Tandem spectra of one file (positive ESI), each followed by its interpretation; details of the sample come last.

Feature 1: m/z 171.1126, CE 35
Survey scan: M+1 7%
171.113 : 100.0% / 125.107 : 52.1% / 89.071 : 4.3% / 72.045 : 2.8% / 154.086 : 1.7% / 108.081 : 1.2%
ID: Ion C8H15N2O2+, likely [M+H]+ of C8H14N2O2; structure open. Class: Carboxylic acids and derivatives. Estimated probability 0.85. Eluted at 7.6 min.
Fragment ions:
72.045 C3H6NO+ (loss of C5H9NO)
89.071 C3H9N2O+ (loss of C5H6O)
125.107 C7H13N2+ (loss of CH2O2)
171.113 C8H15N2O2+ (precursor)

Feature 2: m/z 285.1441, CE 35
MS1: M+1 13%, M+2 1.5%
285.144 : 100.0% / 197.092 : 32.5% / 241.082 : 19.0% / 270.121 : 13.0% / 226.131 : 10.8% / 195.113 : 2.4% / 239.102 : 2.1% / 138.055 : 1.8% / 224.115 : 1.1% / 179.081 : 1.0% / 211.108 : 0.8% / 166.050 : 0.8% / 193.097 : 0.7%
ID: C13H20N2O5, seen as [M+H]+; assigned to Palythene, CC=CNC1=C(OC)C(=NCC(=O)O)CC(O)(CO)C1. Class: Carboxylic acids and derivatives. Estimated probability 0.98. Eluted at 7.6 min.
Ranked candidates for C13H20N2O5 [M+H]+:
Palythene, CC=CNC1=C(OC)C(=NCC(=O)O)CC(O)(CO)C1 0.98
something else 0.02
Fragment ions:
138.055 C7H8NO2+
195.113 C10H15N2O2+ (loss of C3H6O3)
197.092 C9H13N2O3+ (loss of C4H8O2)
226.131 C11H18N2O3+•
241.082 C10H13N2O5+ (loss of C3H8)
285.144 C13H21N2O5+ (precursor)

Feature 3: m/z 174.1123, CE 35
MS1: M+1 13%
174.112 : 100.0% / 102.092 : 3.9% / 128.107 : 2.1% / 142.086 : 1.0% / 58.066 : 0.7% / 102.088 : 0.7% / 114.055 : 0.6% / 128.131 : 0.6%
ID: Ion C8H16NO3+, likely [M+H]+ of C8H15NO3; structure open. Class: Carboxylic acids and derivatives. Estimated probability 0.76. Eluted at 7.6 min.
Fragment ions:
58.066 C3H8N+
102.092 C5H12NO+ (loss of C3H4O2)
114.055 C5H8NO2+ (loss of C3H8O)
128.107 C7H14NO+ (loss of CH2O2)
142.086 C7H12NO2+ (loss of CH4O)
174.112 C8H16NO3+ (precursor)

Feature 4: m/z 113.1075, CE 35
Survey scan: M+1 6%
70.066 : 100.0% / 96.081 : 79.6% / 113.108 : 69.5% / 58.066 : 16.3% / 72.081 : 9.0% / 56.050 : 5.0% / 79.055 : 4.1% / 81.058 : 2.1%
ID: Ion C6H13N2+, likely [M+H]+ of C6H12N2; structure open. Estimated probability 0.96. Eluted at 7.6 min.
Fragment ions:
56.050 C3H6N+ (loss of C3H7N)
58.066 C3H8N+ (loss of C3H5N)
70.066 C4H8N+ (loss of C2H5N)
72.081 C4H10N+ (loss of C2H3N)
96.081 C6H10N+ (loss of NH3)
113.108 C6H13N2+ (precursor)

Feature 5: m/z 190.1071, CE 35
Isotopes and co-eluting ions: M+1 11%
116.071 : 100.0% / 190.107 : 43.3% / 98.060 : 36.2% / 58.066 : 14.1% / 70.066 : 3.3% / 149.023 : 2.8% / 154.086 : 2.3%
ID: Ion formula C8H16NO4+; adduct and structure open. Class: Carboxylic acids and derivatives. Estimated probability 1.00. Eluted at 7.6 min.
Fragment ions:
58.066 C3H8N+
98.060 C5H8NO+ (loss of C3H8O3)
116.071 C5H10NO2+ (loss of C3H6O2)
190.107 C8H16NO4+ (precursor)

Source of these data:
Instrument: Q Exactive
Sample: setting: Puget Sound seawater, 8 m depth, summer; material: marine particulate matter on filter; latitude and longitude as deposited: 48.15 N, 123.01 W; time: 0 hours; method: HILIC positive mode DDA; treatment: unamended control (no labelled homarine)
Title: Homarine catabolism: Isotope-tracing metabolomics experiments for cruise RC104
